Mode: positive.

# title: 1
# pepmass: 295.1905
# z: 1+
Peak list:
(83.086,14%) C6H11+
(85.029,71%) C4H5O2+
(101.023,31%) C4H5O3+
(119.086,12%) C9H11+
(133.101,19%)
(139.112,23%) C9H15O+
(161.096,19%) C11H13O+
(175.112,35%) C12H15O+
(193.122,38%) C12H17O2+
(203.107,23%)
(221.117,100%) C13H17O3+
(239.128,25%) C13H19O4+
(277.180,19%) C17H25O3+
(295.191,31%) precursor
Assignment: Ion formula C17H27O4+; adduct and structure open. Retention 9.3 min.

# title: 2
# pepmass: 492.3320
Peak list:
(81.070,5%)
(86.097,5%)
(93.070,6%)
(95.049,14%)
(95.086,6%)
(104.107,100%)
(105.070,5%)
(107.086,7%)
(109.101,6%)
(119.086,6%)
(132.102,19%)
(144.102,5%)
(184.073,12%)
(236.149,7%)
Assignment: Not annotated. Retention 9.3 min.

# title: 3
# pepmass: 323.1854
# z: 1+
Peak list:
(107.086,66%) C8H11+
(115.039,73%) C5H7O3+
(119.086,50%) C9H11+
(121.101,53%) C9H13+
(155.107,64%) C9H15O2+
(171.117,51%) C13H15+
(231.138,57%) C15H19O2+
(235.097,67%) C13H15O4+
(245.154,64%) C16H21O2+
(263.165,58%) C16H23O3+
(267.123,82%) C14H19O5+
(273.149,49%) C17H21O3+
(291.159,80%) C17H23O4+
(323.185,100%) precursor
Assignment: Ion formula C18H27O5+; adduct and structure open. Retention 9.3 min.

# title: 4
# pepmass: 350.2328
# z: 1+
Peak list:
(82.065,100%) C5H8N+
(95.086,24%) C7H11+
(124.076,21%) C7H10NO+
(133.101,21%)
(154.123,19%) C9H16NO+
(157.101,17%) C12H13+
(173.133,28%) C13H17+
(175.112,26%) C12H15O+
(191.143,33%) C13H19O+
(250.180,38%) C15H24NO2+
(273.185,23%) C18H25O2+
(315.196,19%) C20H27O3+
(332.223,24%) C20H30NO3+
(333.207,17%) C20H29O4+
Assignment: Ion formula C20H32NO4+; adduct and structure open. Retention 9.3 min.

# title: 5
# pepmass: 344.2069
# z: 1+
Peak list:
(99.044,35%) C5H7O2+
(127.075,6%) C7H11O2+
(155.107,5%) C9H15O2+
(183.102,23%) C10H15O3+
(201.112,100%) C10H17O4+
(295.154,4%) C16H23O5+
Assignment: Ion formula C17H30NO6+; adduct and structure open. Retention 9.3 min.

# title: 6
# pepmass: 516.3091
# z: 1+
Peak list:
(86.097,20%) C5H12N+
(104.107,88%) C5H14NO+
(125.000,8%) C2H6O4P+
(184.073,100%) C5H15NO4P+
(498.298,8%) C26H45NO6P+
(516.309,16%) precursor
Assignment: LPC 18:4, C26H46NO7P, [M+H]+; lysophosphatidylcholine by its class-specific fragments. Retention 9.3 min.

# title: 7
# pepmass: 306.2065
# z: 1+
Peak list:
(84.081,17%) C5H10N+
(95.049,11%) C6H7O+
(105.070,9%) C8H9+
(114.091,9%) C6H12NO+
(119.086,10%) C9H11+
(126.091,17%) C7H12NO+
(131.086,10%) C10H11+
(133.101,11%)
(156.102,21%) C8H14NO2+
(161.096,14%) C11H13O+
(173.096,10%) C12H13O+
(187.112,17%) C13H15O+
(211.148,14%) C16H19+
(229.159,100%) C16H21O+
Assignment: Ion formula C18H28NO3+; adduct and structure open. Retention 9.4 min.

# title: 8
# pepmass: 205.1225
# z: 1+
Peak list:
(105.070,7%) C8H9+
(117.070,5%) C9H9+
(119.086,10%) C9H11+
(131.086,51%) C10H11+
(132.093,6%)
(133.101,5%)
(144.093,8%)
(149.096,10%) C10H13O+
(159.117,100%) C12H15+
(161.132,8%) C12H17+
(177.127,7%) C12H17O+
(187.112,9%) C13H15O+
(205.122,95%) precursor
Assignment: Ion formula C13H17O2+; adduct and structure open. Retention 9.4 min.

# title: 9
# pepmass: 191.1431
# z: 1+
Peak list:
(105.070,7%) C8H9+
(117.070,8%) C9H9+
(119.086,8%) C9H11+
(131.086,16%) C10H11+
(133.101,10%)
(144.093,18%) C11H12+•
(149.096,4%) C10H13O+
(159.117,99%) C12H15+
(161.133,6%) C12H17+
(191.143,100%) precursor
Assignment: Ion formula C13H19O+; adduct and structure open. Class: Benzene and substituted derivatives. Retention 9.4 min.

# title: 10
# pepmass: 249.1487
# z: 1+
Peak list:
(105.070,9%) C8H9+
(119.086,8%) C9H11+
(129.070,12%) C10H9+
(131.086,13%) C10H11+
(143.086,25%) C11H11+
(145.101,11%)
(171.117,76%) C13H15+
(173.133,9%) C13H17+
(175.112,9%) C12H15O+
(189.128,24%) C13H17O+
(199.112,23%) C14H15O+
(217.123,100%) C14H17O2+
(221.154,82%) C14H21O2+
(249.149,30%) precursor
Assignment: Ion formula C15H21O3+; adduct and structure open. Retention 9.4 min.

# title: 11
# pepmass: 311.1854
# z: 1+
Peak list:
(91.054,24%) C7H7+
(101.060,17%) C5H9O2+
(129.055,20%) C6H9O3+
(159.117,13%) C12H15+
(191.107,11%) C12H15O2+
(209.117,100%) C12H17O3+
(219.102,11%)
(233.154,15%) C15H21O2+
(237.112,88%) C13H17O4+
(255.123,15%) C13H19O5+
(261.149,19%) C16H21O3+
(261.185,16%)
(279.159,14%) C16H23O4+
(293.174,15%) C17H25O4+
Assignment: Ion formula C17H27O5+; adduct and structure open. Retention 9.5 min.

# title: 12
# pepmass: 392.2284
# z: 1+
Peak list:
(95.086,5%) C7H11+
(107.086,6%) C8H11+
(111.044,18%) C6H7O2+
(115.075,6%) C6H11O2+
(119.086,6%) C9H11+
(143.070,11%) C7H11O3+
(149.024,80%) C8H5O3+
(150.027,42%)
(167.034,5%) C8H7O4+
(215.128,100%) C11H19O4+
(282.997,8%)
(357.207,10%)
(375.177,7%)
(375.221,8%)
Assignment: Ion C18H34NO8+, likely [M+NH4]+ of C18H30O8; structure open. Retention 9.5 min.

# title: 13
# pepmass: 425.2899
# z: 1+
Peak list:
(81.070,11%) C6H9+
(83.049,8%) C5H7O+
(93.070,11%) C7H9+
(95.049,34%) C6H7O+
(107.086,8%) C8H11+
(109.065,9%) C7H9O+
(109.101,100%) C8H13+
(121.101,9%) C9H13+
(123.117,10%) C9H15+
(135.117,8%) C10H15+
(151.112,8%) C10H15O+
(155.070,30%) C8H11O3+
(159.117,11%) C12H15+
(193.159,12%) C13H21O+
Assignment: Ion formula C24H41O6+; adduct and structure open. Retention 9.5 min.

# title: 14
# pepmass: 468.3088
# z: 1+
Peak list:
(86.097,16%) C5H12N+
(104.107,87%) C5H14NO+
(125.000,7%) C2H6O4P+
(184.073,100%) C5H15NO4P+
(450.298,10%) C22H45NO6P+
(468.309,22%) precursor
Assignment: [M+H]+ of LPC 14:0, C22H46NO7P (rule-based lipid annotation). The spectrum gives chain length, not branching or attachment site. Retention 9.5 min.

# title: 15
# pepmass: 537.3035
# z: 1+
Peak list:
(104.107,6%)
(303.193,8%) C17H28NaO3+
(309.130,3%)
(321.203,6%) C17H30NaO4+
(385.272,2%) C23H38NaO3+
(393.189,5%) C19H30NaO7+
(429.262,11%) C24H38NaO5+
(447.272,4%) C24H40NaO6+
(519.293,51%) C27H44NaO8+
(537.303,100%) precursor
Assignment: Ion C27H46NaO9+, likely [M+Na]+ of C27H46O9; structure open. Retention 9.5 min.

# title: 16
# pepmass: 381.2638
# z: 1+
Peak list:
(79.055,26%) C6H7+
(81.070,76%) C6H9+
(91.054,42%) C7H7+
(93.070,23%) C7H9+
(95.086,37%) C7H11+
(97.065,15%) C6H9O+
(105.070,61%) C8H9+
(107.086,20%) C8H11+
(119.086,43%) C9H11+
(121.101,27%) C9H13+
(133.101,11%)
(143.070,13%) C7H11O3+
(145.101,10%)
(147.117,100%) C11H15+
Assignment: Ion C22H37O5+, likely [M+H]+ of C22H36O5; structure open. Retention 9.5 min.

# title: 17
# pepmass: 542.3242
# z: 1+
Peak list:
(86.097,20%) C5H12N+
(104.107,84%) C5H14NO+
(125.000,8%) C2H6O4P+
(139.075,5%) C8H11O2+
(184.074,100%) C5H15NO4P+
(524.314,7%) C28H47NO6P+
(542.323,15%) precursor
Assignment: LPC 20:5, C28H48NO7P, [M+H]+; lysophosphatidylcholine by its class-specific fragments. Double-bond position and branching are not determined. Retention 9.6 min.

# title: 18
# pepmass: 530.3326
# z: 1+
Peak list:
(81.070,56%) C6H9+
(93.070,63%) C7H9+
(95.086,71%) C7H11+
(105.070,66%) C8H9+
(119.086,79%) C9H11+
(121.101,70%) C9H13+
(133.101,62%)
(147.117,59%) C11H15+
(159.117,64%) C12H15+
(161.133,88%) C12H17+
(175.148,62%) C13H19+
(241.195,95%) C18H25+
(259.206,96%)
(432.348,100%)
Assignment: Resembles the [M+NH4]+ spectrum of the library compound (C=C1C(OC2OC(CO)C(O)C(O)C2O)CC2C(C)(C)C(O)CCC2(C)C1CCC(C)=CCO, m/z 502.3374); the precursor differs by +CO. 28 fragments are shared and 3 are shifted. Likely C27H44O9, observed as [M+NH4]+. Treat the relationship as a lead only. Retention 9.6 min.

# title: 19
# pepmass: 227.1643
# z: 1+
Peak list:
(83.086,15%) C6H11+
(93.070,11%) C7H9+
(95.086,9%) C7H11+
(111.081,12%) C7H11O+
(121.101,19%) C9H13+
(125.096,9%) C8H13O+
(127.075,9%) C7H11O2+
(139.075,71%) C8H11O2+
(149.133,13%) C11H17+
(151.112,9%) C10H15O+
(153.091,13%) C9H13O2+
(181.159,12%) C12H21O+
(209.154,100%) C13H21O2+
(227.164,66%) precursor
Assignment: Ion formula C13H23O3+; adduct and structure open. Retention 9.7 min.

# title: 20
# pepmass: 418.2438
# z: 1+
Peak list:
(83.049,4%) C5H7O+
(101.060,8%) C5H9O2+
(111.044,25%) C6H7O2+
(129.055,13%) C6H9O3+
(147.065,4%) C6H11O4+
(183.102,7%) C10H15O3+
(201.112,56%) C10H17O4+
(255.159,6%) C14H23O4+
(273.170,7%) C14H25O5+
(401.218,100%) C20H33O8+
Assignment: Ion formula C20H36NO8+; adduct and structure open. Class: Carboxylic acids and derivatives. Retention 9.7 min.

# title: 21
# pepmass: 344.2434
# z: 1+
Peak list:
(115.039,23%) C5H7O3+
(129.091,9%) C7H13O2+
(133.101,8%)
(149.096,10%) C10H13O+
(151.148,7%) C11H19+
(175.112,11%) C12H15O+
(193.122,9%)
(225.149,7%) C13H21O3+
(231.175,7%) C16H23O+
(249.185,24%) C16H25O2+
(263.201,21%) C17H27O2+
(277.180,9%) C17H25O3+
(281.211,100%) C17H29O3+
(309.206,40%) C18H29O4+
Assignment: Ion formula C18H34NO5+; adduct and structure open. Retention 9.7 min.

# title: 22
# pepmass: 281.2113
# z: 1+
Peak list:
(115.039,72%) C5H7O3+
(119.086,29%) C9H11+
(121.101,28%) C9H13+
(129.091,36%) C7H13O2+
(133.101,40%)
(147.117,23%) C11H15+
(149.096,44%) C10H13O+
(151.112,31%) C10H15O+
(175.112,32%)
(193.123,28%) C12H17O2+
(207.175,24%) C14H23O+
(249.185,36%) C16H25O2+
(263.164,31%)
(281.211,100%) precursor
Assignment: Ion formula C17H29O3+; adduct and structure open. Retention 9.7 min.

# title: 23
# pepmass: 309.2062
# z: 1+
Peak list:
(115.039,38%) C5H7O3+
(119.086,40%) C9H11+
(121.101,34%) C9H13+
(133.101,53%)
(147.117,35%) C11H15+
(149.096,64%) C10H13O+
(161.096,39%) C11H13O+
(175.112,55%) C12H15O+
(193.123,36%) C12H17O2+
(217.159,73%) C15H21O+
(245.154,100%) C16H21O2+
(249.185,59%) C16H25O2+
(277.180,51%) C17H25O3+
(281.211,43%) C17H29O3+
Assignment: Ion formula C18H29O4+; adduct and structure open. Retention 9.7 min.

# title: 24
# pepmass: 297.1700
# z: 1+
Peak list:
(101.060,70%) C5H9O2+
(129.055,100%) C6H9O3+
(137.096,17%) C9H13O+
(161.060,5%) C10H9O2+
(163.076,11%) C10H11O2+
(181.123,5%) C11H17O2+
(191.107,4%) C12H15O2+
(205.123,50%) C13H17O2+
(227.107,12%) C15H15O2+
(233.117,70%) C14H17O3+
(237.148,12%) C14H21O3+
(237.184,5%)
(265.144,19%) C15H21O4+
(279.196,4%)
Assignment: Ion C16H25O5+, likely [M+H]+ of C16H24O5; structure open. Retention 9.7 min.

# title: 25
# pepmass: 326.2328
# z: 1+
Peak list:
(109.101,31%) C8H13+
(111.081,26%) C7H11O+
(116.053,58%)
(133.101,26%)
(165.091,100%) C10H13O2+
(179.107,54%) C11H15O2+
(196.141,30%)
(207.102,92%)
(210.120,30%)
(238.116,46%)
(277.179,29%) C17H25O3+
(291.160,26%)
(291.196,66%) C18H27O3+
(309.170,45%)
Assignment: Ion C18H32NO4+, likely [M+NH4]+ of C18H28O4; structure open. Retention 9.7 min.

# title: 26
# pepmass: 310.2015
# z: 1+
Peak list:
(179.107,7%) C11H15O2+
(191.107,11%) C12H15O2+
(193.122,14%) C12H17O2+
(219.102,7%)
(219.174,7%) C15H23O+
(237.112,7%) C13H17O4+
(247.169,57%) C16H23O2+
(257.154,6%) C17H21O2+
(275.164,61%) C17H23O3+
(293.175,100%) C17H25O4+
Assignment: Ion formula C17H28NO4+; adduct and structure open. Retention 9.8 min.

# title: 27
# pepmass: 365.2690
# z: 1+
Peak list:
(81.070,41%) C6H9+
(95.086,58%) C7H11+
(97.101,50%) C7H13+
(107.086,54%) C8H11+
(109.101,45%) C8H13+
(119.086,37%) C9H11+
(121.101,49%) C9H13+
(131.086,37%) C10H11+
(133.101,38%)
(145.102,51%)
(159.117,41%) C12H15+
(161.133,35%) C12H17+
(171.117,39%) C13H15+
(173.133,100%) C13H17+
Assignment: Ion C22H37O4+, likely [M+H]+ of C22H36O4; structure open. Retention 9.8 min.

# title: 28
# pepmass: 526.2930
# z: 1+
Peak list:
(79.055,21%) C6H7+
(81.070,19%) C6H9+
(91.054,19%) C7H7+
(93.070,26%) C7H9+
(95.086,16%) C7H11+
(105.070,15%) C8H9+
(107.086,14%) C8H11+
(119.086,14%) C9H11+
(121.101,9%) C9H13+
(131.086,14%) C10H11+
(133.101,13%)
(145.101,11%)
(184.074,37%) C5H15NO4P+
(385.274,100%) C25H37O3+
Assignment: Ion formula C27H45NO7P+; adduct and structure open. Class: Glycerophospholipids. Retention 9.8 min.

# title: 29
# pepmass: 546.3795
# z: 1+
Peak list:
(79.055,4%) C6H7+
(81.070,4%) C6H9+
(91.054,4%) C7H7+
(93.070,5%) C7H9+
(95.086,5%) C7H11+
(100.112,8%) C6H14N+
(104.107,20%)
(107.086,4%) C8H11+
(132.102,5%) C6H14NO2+
(144.102,6%) C7H14NO2+
(184.074,9%)
(236.150,11%) C10H22NO5+
(448.176,14%)
(546.378,100%) precursor
Assignment: Fragments are those of a lyso-DGTS or lyso-DGTA betaine lipid. Mass fits LDGTS 22:6, C32H51NO6, as [M+H]+. Retention 9.8 min.

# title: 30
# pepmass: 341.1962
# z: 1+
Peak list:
(85.029,6%) C4H5O2+
(113.023,9%) C5H5O3+
(145.050,5%) C6H9O4+
(197.154,15%) C12H21O2+
(207.102,100%) C12H15O3+
(235.097,41%)
(253.107,8%) C13H17O5+
(267.123,25%) C14H19O5+
Assignment: Ion C18H29O6+, likely [M+H]+ of C18H28O6; structure open. Retention 9.9 min.

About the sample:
Source given for the study: Ocean Environmental Samples
Instrument: Q Exactive
Method: Q Exactive LC-MS
Study: 220420 PlumesBlooms EnvMetabOrbi
Repository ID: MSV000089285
